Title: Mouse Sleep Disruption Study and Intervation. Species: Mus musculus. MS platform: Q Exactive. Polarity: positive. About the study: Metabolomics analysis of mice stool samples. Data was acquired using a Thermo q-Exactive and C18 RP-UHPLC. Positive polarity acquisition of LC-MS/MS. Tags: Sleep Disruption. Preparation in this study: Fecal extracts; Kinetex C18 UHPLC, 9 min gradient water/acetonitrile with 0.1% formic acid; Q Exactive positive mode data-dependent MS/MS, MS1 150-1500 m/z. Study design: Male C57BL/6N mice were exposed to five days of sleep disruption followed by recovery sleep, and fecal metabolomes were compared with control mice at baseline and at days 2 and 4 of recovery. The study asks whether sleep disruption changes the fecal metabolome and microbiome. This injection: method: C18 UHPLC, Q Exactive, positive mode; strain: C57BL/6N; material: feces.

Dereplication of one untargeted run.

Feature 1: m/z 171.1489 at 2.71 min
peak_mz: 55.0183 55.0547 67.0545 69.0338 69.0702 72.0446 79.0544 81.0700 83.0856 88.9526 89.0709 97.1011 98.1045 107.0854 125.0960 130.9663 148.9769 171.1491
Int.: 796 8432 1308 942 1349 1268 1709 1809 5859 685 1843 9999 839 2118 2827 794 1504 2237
label: [C3H3O+] [C4H7+] [C5H7+] [C4H5O+] [C5H9+] [C3H6NO+] [C6H7+] [C6H9+] [C6H11+] - [C3H9N2O+] [C7H13+] - [C8H11+] [C8H13O+] - - [precursor]
Annotation: The ion is C9H19N2O+. Confidence 0.99.

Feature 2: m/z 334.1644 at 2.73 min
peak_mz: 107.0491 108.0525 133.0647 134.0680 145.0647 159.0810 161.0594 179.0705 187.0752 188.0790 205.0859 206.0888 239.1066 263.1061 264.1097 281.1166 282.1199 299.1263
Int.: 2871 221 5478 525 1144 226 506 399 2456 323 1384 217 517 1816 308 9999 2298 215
label: [C7H7O+] - [C9H9O+] - [C10H9O+] - [C10H9O2+] - [C12H11O2+] - [C12H13O3+] - [C16H15O2+] [C18H15O2+] - [C18H17O3+] - -
Annotation: C18H24NO5+; most likely C18H20O5 as [M+NH4]+. No structure assigned. Confidence 0.98.

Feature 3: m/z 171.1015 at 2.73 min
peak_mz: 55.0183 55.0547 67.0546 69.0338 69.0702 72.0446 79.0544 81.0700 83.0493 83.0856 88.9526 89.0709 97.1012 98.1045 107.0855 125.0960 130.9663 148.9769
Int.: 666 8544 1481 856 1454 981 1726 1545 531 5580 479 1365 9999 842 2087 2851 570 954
label: [C3H3O+] [C4H7+] [C5H7+] [C4H5O+] [C5H9+] - [C6H7+] [C6H9+] [C5H7O+] [C6H11+] - - [C7H13+] - [C8H11+] [C8H13O+] - -
Annotation: The ion is C9H15O3+. Confidence 1.00.

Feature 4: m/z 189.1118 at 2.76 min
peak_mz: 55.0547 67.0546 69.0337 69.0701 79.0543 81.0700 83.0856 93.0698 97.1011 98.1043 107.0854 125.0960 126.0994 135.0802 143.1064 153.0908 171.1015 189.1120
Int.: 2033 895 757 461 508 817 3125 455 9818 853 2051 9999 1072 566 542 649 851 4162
label: [C4H7+] [C5H7+] [C4H5O+] [C5H9+] [C6H7+] [C6H9+] [C6H11+] [C7H9+] [C7H13+] - [C8H11+] [C8H13O+] - [C9H11O+] [C8H15O2+] [C9H13O2+] [C9H15O3+] [precursor]
Annotation: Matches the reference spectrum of Azelaic acid. Formula C9H16O4, ion [M+H]+, structure O=C(O)CCCCCCCC(=O)O.

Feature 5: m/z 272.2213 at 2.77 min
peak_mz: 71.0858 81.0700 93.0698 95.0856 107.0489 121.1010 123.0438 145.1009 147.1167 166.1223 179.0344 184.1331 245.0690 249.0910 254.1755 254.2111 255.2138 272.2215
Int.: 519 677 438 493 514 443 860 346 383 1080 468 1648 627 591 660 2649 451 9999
label: [C5H11+] [C6H9+] [C7H9+] [C7H11+] [C7H7O+] - [C7H7O2+] [C11H13+] [C11H15+] - - [C10H18NO2+] - - - [C15H28NO2+] - [precursor]
Annotation: The ion is C15H30NO3+. Confidence 0.93.
Ranked candidates for C15H29NO3 [M+H]+: CCC(C)CN(CC)CC1(O)CCC(C(=O)O)CC1: 10% | not listed: 90%

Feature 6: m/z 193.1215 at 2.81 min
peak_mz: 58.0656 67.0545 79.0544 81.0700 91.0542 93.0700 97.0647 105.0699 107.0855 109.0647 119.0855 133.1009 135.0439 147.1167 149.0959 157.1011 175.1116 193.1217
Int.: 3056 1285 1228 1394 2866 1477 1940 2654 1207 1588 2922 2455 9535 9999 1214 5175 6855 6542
label: - [C5H7+] [C6H7+] [C6H9+] [C7H7+] [C7H9+] [C6H9O+] [C8H9+] [C8H11+] [C7H9O+] [C9H11+] [C10H13+] [C8H7O2+] [C11H15+] [C10H13O+] [C12H13+] [C12H15O+] [precursor]
Annotation: The ion is C12H17O2+. Confidence 1.00.

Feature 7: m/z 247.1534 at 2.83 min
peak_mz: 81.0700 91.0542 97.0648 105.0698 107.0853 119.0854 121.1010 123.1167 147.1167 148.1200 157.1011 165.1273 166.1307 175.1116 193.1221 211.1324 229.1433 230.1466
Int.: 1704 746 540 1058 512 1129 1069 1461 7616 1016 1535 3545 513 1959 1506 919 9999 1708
label: [C6H9+] [C7H7+] [C6H9O+] [C8H9+] [C8H11+] [C9H11+] - [C9H15+] [C11H15+] - [C12H13+] [C11H17O+] - [C12H15O+] [C12H17O2+] [C12H19O3+] [C12H21O4+] -
Annotation: C12H23O5+; most likely C12H22O5 as [M+H]+. No structure assigned. Confidence 0.99.
Ranked candidates for C12H22O5 [M+H]+: 3-hydroxydodecanedioic acid, O=C(O)CCCCCCCCC(O)CC(=O)O: 30% | 6-hydroxydodecanedioic acid, O=C(O)CCCCCC(O)CCCCC(=O)O: 8% | 5-hydroxydodecanedioic acid, O=C(O)CCCCCCC(O)CCCC(=O)O: 5% | not listed: 57%

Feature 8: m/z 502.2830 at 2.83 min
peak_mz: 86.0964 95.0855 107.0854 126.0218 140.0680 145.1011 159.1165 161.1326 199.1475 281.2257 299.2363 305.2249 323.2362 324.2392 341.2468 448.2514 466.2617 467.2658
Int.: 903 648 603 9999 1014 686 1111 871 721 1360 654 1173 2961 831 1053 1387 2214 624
label: [C5H12N+] [C7H11+] [C8H11+] [C2H8NO3S+] - [C11H13+] [C12H15+] [C12H17+] [C15H19+] - [C21H31O+] [C23H29+] [C23H31O+] - [C23H33O2+] [C25H38NO4S+] [C25H40NO5S+] -
Annotation: C25H44NO7S+; most likely C25H43NO7S as [M+H]+. No structure assigned. Confidence 0.97.
Ranked candidates for C25H43NO7S [M+H]+: CC(CC(=O)NCCS(=O)(=O)O)C1CCC2C3C(O)C(O)C4CC(O)CCC4(C)C3CCC12C (in silico): 13% | CC(CC(=O)NCCS(=O)(=O)O)C1CCC2C3C(O)CC4CC(O)CCC4(C)C3CC(O)C12C: 6% | CC12CCC(O)CC1CC(O)C1C2CCC2(C)C(C(CO)CC(=O)NCCS(=O)(=O)O)CCC12 (in silico): 3% | not listed: 78%

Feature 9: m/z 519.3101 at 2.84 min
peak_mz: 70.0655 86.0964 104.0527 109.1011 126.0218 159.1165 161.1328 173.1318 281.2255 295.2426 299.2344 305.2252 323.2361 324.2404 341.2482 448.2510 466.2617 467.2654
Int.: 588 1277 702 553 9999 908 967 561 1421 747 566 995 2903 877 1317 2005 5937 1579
label: [C4H8N+] [C5H12N+] [C4H10NS+] [C8H13+] [C2H8NO3S+] [C12H15+] [C12H17+] [C13H17+] [C21H29+] [C22H31+] [C16H31N2O3+] - - - [C23H33O2+] [C25H38NO4S+] [C25H40NO5S+] -
Annotation: C25H47N2O7S+; most likely C25H43NO7S as [M+NH4]+. No structure assigned. Likely class: Steroids and steroid derivatives. Confidence 0.94.
Ranked candidates for C25H43NO7S [M+NH4]+: CC(CC(=O)NCCS(=O)(=O)O)C1CCC2C3C(O)CC4CC(O)CCC4(C)C3CC(O)C12C: 16% | CC(CC(=O)NCCS(=O)(=O)O)C1CCC2C3C(O)C(O)C4CC(O)CCC4(C)C3CCC12C (in silico): 12% | CC12CCC(O)CC1CC(O)C1C2CC(O)C2(C)C(CCCC(=O)NCCS(=O)(=O)O)CCC12: 4% | not listed: 68%

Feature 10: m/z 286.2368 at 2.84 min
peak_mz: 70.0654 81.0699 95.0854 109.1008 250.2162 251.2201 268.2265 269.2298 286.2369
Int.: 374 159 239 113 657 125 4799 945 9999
label: [C4H8N+] - [C7H11+] - [C16H28NO+] - [C16H30NO2+] - [precursor]
Annotation: C16H32NO3+; most likely C16H31NO3 as [M+H]+. No structure assigned. Confidence 0.97.
Ranked candidates for C16H31NO3 [M+H]+: CC1NC(CCCCCCCCCC(=O)O)CCC1O (in silico): 14% | not listed: 86%

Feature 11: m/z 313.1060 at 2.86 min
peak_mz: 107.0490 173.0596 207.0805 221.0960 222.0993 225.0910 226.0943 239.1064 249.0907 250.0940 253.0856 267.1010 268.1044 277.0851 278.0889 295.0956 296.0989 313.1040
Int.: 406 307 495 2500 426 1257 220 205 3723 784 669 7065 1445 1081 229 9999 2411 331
label: [C7H7O+] - [C15H11O+] [C16H13O+] - [C15H13O2+] - - [C17H13O2+] - [C16H13O3+] [C17H15O3+] - [C18H13O3+] - [C18H15O4+] - [precursor]
Annotation: C18H17O5+; most likely C18H16O5 as [M+H]+. No structure assigned. Confidence 0.89.

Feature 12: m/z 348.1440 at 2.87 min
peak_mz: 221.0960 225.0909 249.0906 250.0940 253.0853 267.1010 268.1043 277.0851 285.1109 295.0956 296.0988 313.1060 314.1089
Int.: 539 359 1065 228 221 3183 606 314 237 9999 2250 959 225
label: [C16H13O+] - [C17H13O2+] - - [C17H15O3+] - - - [C18H15O4+] - [C18H17O5+] -
Annotation: C18H22NO6+; most likely C18H18O6 as [M+NH4]+. No structure assigned. Confidence 0.98.

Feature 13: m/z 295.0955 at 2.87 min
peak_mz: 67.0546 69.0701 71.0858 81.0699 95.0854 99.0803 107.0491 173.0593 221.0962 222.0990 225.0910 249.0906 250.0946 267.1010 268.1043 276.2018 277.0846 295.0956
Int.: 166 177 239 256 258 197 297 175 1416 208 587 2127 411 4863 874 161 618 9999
label: - - - [C6H9+] - - [C7H7O+] - [C16H13O+] - [C15H13O2+] [C17H13O2+] - [C17H15O3+] - - [C18H13O3+] [precursor]
Annotation: The ion is C18H15O4+. Confidence 1.00.

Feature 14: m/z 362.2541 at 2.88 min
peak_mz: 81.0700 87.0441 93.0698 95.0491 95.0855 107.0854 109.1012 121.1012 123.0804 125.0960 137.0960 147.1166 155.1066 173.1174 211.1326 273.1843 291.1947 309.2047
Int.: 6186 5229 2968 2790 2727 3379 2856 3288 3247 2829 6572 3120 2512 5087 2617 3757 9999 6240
label: [C6H9+] [C4H7O2+] [C7H9+] [C6H7O+] [C7H11+] [C8H11+] [C8H13+] - [C8H11O+] [C8H13O+] [C9H13O+] [C11H15+] [C9H15O2+] [C9H17O3+] - [C18H25O2+] [C18H27O3+] [C18H29O4+]
Annotation: The ion is C18H36NO6+. Confidence 1.00.

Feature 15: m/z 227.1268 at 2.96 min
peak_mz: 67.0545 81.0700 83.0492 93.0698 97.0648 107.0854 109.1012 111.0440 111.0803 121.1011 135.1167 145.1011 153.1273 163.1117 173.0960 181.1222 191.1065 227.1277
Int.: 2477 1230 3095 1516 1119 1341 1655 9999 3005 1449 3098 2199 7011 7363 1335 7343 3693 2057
label: [C5H7+] [C6H9+] [C5H7O+] [C7H9+] [C6H9O+] [C8H11+] [C8H13+] [C6H7O2+] [C7H11O+] - [C10H15+] [C11H13+] [C10H17O+] [C11H15O+] [C12H13O+] [C11H17O2+] [C12H15O2+] [precursor]
Annotation: The ion is C12H19O4+. May be an in-source fragment. Confidence 1.00.

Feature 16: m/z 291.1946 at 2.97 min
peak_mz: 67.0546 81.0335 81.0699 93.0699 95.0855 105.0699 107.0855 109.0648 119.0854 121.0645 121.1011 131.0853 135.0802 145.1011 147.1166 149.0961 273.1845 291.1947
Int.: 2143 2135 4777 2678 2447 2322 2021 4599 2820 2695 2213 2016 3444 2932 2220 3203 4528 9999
label: [C5H7+] [C5H5O+] [C6H9+] [C7H9+] [C7H11+] [C8H9+] [C8H11+] [C7H9O+] [C9H11+] [C8H9O+] - [C10H11+] [C9H11O+] [C11H13+] [C11H15+] [C10H13O+] [C18H25O2+] [precursor]
Annotation: The ion is C18H27O3+. Confidence 1.00.

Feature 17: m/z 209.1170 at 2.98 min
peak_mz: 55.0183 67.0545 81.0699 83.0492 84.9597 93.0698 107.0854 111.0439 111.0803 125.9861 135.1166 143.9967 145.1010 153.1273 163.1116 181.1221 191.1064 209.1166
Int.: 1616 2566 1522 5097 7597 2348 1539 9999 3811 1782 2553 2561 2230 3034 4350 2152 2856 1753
label: [C3H3O+] [C5H7+] [C6H9+] [C5H7O+] - [C7H9+] [C8H11+] [C6H7O2+] [C7H11O+] - [C10H15+] - [C11H13+] [C10H17O+] [C11H15O+] [C11H17O2+] [C12H15O2+] [precursor]
Annotation: The ion is C12H17O3+. May be an in-source fragment. Confidence 1.00.

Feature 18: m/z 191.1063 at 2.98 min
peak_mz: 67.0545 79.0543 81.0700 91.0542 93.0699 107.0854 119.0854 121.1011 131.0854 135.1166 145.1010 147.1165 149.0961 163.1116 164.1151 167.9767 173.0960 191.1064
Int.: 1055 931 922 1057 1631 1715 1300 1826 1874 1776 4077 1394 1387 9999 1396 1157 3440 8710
label: [C5H7+] [C6H7+] [C6H9+] [C7H7+] [C7H9+] [C8H11+] [C9H11+] - [C10H11+] [C10H15+] [C11H13+] [C11H15+] [C10H13O+] [C11H15O+] - - [C12H13O+] [precursor]
Annotation: The ion is C12H15O2+. Confidence 1.00.

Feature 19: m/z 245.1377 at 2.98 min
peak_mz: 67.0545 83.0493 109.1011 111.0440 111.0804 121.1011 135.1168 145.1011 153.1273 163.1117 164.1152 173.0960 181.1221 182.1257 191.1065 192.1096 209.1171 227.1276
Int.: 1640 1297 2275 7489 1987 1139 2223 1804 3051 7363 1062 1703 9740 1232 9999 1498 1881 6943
label: [C5H7+] [C5H7O+] [C8H13+] [C6H7O2+] [C7H11O+] - [C10H15+] [C11H13+] [C10H17O+] [C11H15O+] - [C12H13O+] [C11H17O2+] - [C12H15O2+] - [C12H17O3+] [C12H19O4+]
Annotation: C12H21O5+; most likely C12H20O5 as [M+H]+. No structure assigned. Confidence 0.98.
Ranked candidates for C12H20O5 [M+H]+: 4-Oxododecanedioic acid, O=C(O)CCCCCCCC(=O)CCC(=O)O: 18% | not listed: 82%

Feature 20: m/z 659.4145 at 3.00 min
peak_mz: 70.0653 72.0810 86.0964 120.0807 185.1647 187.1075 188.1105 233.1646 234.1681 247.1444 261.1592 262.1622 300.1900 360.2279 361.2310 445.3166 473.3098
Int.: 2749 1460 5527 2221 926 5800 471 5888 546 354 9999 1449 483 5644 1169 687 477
label: [C4H8N+] [C4H10N+] [C5H12N+] [C8H10N+] [C10H21N2O+] [C8H15N2O3+] - [C14H21N2O+] - - [C15H21N2O2+] - - [C20H30N3O3+] - - -
Annotation: C34H55N6O7+; most likely C34H54N6O7 as [M+H]+. No structure assigned. Confidence 0.98.

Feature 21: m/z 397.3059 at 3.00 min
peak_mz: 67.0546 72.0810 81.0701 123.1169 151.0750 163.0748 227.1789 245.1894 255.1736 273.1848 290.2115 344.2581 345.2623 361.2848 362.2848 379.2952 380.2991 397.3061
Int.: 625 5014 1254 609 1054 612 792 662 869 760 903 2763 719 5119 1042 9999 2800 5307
label: [C5H7+] [C4H10N+] [C6H9+] [C9H15+] [C9H11O2+] [C10H11O2+] - - - - - [C22H34NO2+] - [C22H37N2O2+] - [C22H39N2O3+] - [precursor]
Annotation: C22H41N2O4+; most likely C22H40N2O4 as [M+H]+. No structure assigned. Confidence 0.96.

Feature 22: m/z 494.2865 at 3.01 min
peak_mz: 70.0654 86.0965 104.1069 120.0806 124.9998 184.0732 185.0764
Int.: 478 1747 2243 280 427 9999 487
label: [C4H8N+] [C5H12N+] [C5H14NO+] - [C2H6O4P+] [C5H15NO4P+] -
Annotation: The ion is C23H45NO8P+. Confidence 0.99.

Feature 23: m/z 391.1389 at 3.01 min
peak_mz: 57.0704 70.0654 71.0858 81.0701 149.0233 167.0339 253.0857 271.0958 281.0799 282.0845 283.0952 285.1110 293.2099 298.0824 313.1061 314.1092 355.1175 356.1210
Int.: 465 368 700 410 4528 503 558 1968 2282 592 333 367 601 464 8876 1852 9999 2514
label: [C4H9+] - [C5H11+] [C6H9+] [C8H5O3+] [C8H7O4+] [C16H13O3+] [C16H15O4+] [C17H13O4+] - - - - - [C18H17O5+] - [C20H19O6+] -
Annotation: C20H23O8+; most likely C20H22O8 as [M+H]+. No structure assigned. Confidence 0.95.

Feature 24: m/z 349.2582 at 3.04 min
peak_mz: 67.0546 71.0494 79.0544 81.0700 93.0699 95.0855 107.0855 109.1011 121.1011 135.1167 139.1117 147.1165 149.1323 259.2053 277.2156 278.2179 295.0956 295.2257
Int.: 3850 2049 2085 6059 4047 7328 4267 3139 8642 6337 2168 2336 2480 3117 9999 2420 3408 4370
label: [C5H7+] [C4H7O+] [C6H7+] [C6H9+] [C7H9+] [C7H11+] [C8H11+] [C8H13+] - [C10H15+] [C9H15O+] [C11H15+] [C11H17+] [C18H27O+] [C18H29O2+] - - [C18H31O3+]
Annotation: C18H37O6+; most likely C18H36O6 as [M+H]+. No structure assigned. Confidence 0.98.
Ranked candidates for C18H36O6 [M+H]+: 9,10,12,13-Tetrahydroxyoctadecanoic acid, CCCCCC(O)C(O)CC(O)C(O)CCCCCCCC(=O)O: 19% | O=C(O)CCCCCCCC(O)CCC(O)C(O)CCCCCO (in silico): 5% | not listed: 76%

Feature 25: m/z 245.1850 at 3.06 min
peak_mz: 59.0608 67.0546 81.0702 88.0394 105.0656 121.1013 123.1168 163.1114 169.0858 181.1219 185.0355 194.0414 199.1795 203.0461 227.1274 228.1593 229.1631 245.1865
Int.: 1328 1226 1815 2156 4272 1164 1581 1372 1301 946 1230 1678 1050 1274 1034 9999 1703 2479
label: [C2H7N2+] [C5H7+] [C6H9+] [C3H6NO2+] [C3H9N2O2+] - [C9H15+] [C11H15O+] - [C11H17O2+] - - [C11H23N2O+] - - [C12H22NO3+] - [precursor]
Annotation: C12H25N2O3+; most likely C12H24N2O3 as [M+H]+. No structure assigned. Confidence 0.93.

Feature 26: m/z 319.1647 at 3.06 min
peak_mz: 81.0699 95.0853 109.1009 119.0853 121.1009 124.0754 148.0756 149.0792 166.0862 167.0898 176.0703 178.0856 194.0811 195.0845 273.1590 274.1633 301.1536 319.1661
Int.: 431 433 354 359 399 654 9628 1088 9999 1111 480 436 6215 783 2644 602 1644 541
label: [C6H9+] [C7H11+] - - - [C7H10NO+] [C9H10NO+] - [C9H12NO2+] - [C10H10NO2+] [C10H12NO2+] [C10H12NO3+] - [C16H21N2O2+] - [C17H21N2O3+] [precursor]
Annotation: C17H23N2O4+; most likely C17H22N2O4 as [M+H]+. No structure assigned. Confidence 0.92.

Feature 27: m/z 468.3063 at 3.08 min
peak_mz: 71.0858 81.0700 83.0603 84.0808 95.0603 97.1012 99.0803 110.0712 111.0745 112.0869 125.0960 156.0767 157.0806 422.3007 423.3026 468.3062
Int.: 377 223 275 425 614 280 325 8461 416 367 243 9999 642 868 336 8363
label: - - - [C5H10N+] [C5H7N2+] - - [C5H8N3+] - - - [C6H10N3O2+] - [C23H40N3O4+] - [precursor]
Annotation: C24H42N3O6+; most likely C24H41N3O6 as [M+H]+. No structure assigned. Likely class: Carboxylic acids and derivatives. Confidence 0.95.

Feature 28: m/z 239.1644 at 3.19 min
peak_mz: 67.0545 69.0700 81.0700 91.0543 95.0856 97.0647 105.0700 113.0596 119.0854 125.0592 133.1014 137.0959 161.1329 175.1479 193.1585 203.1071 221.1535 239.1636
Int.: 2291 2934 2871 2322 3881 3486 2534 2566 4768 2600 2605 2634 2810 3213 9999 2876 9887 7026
label: [C5H7+] [C5H9+] [C6H9+] [C7H7+] [C7H11+] [C6H9O+] [C8H9+] [C6H9O2+] [C9H11+] [C7H9O2+] [C10H13+] [C9H13O+] [C12H17+] [C13H19+] [C13H21O+] - [C14H21O2+] [precursor]
Annotation: The ion is C14H23O3+. Confidence 1.00.

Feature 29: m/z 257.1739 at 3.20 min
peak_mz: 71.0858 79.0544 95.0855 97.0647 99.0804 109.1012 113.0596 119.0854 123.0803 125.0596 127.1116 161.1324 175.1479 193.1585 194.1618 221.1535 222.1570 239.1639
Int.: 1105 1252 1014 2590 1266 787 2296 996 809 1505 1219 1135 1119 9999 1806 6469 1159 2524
label: [C5H11+] [C6H7+] [C7H11+] [C6H9O+] [C6H11O+] [C8H13+] [C6H9O2+] [C9H11+] [C8H11O+] [C7H9O2+] [C8H15O+] [C12H17+] [C13H19+] [C13H21O+] - [C14H21O2+] - [C14H23O3+]
Annotation: The ion is C14H25O4+. Confidence 1.00.
